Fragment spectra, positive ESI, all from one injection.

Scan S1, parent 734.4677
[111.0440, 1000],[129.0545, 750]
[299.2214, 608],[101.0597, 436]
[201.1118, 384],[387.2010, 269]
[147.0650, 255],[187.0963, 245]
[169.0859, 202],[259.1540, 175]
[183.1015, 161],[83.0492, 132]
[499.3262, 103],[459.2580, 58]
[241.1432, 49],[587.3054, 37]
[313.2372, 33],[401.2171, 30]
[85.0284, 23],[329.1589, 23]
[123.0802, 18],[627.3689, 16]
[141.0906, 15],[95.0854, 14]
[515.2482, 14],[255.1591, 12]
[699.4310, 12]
Assigned ions: 387.2010 C19H31O8+, 299.2214 C17H31O4+, 201.1118 C10H17O4+, 129.0545 C6H9O3+, 111.0440 C6H7O2+, 101.0597 C5H9O2+. Ion C37H68NO13+, likely [M+NH4]+ of C37H64O13; structure open. Confidence 0.97. Elutes at 420 s.

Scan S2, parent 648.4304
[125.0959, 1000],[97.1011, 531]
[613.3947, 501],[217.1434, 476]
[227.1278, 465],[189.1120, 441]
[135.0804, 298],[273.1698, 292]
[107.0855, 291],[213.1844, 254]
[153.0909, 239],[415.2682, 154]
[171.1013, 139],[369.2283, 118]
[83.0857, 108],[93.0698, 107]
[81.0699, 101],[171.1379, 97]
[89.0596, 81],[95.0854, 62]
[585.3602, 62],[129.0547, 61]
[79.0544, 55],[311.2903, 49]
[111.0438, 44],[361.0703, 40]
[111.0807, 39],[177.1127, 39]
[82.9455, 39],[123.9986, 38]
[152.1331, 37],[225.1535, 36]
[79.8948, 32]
Fragment formulas: 613.3947 C33H57O10+, 97.1011 C7H13+. Ion C33H62NO11+, likely [M+NH4]+ of C33H58O11; structure open. Confidence 0.98. Elutes at 422 s.

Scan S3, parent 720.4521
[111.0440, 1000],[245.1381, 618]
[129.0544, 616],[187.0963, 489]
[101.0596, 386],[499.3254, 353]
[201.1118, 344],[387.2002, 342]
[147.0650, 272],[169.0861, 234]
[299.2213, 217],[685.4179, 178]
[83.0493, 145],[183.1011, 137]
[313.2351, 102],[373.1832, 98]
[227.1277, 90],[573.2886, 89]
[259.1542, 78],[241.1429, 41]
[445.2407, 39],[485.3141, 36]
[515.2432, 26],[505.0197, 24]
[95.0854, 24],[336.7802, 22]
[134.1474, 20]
Fragments: 245.1381 C12H21O5+, 111.0440 C6H7O2+. Ion C36H66NO13+, likely [M+NH4]+ of C36H62O13; structure open. Confidence 0.96. Elutes at 423 s.

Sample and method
Source given for the study: Homo sapiens
Mass spectrometer: Q Exactive
Run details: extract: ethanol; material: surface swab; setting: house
Title: Homechem LCMS data
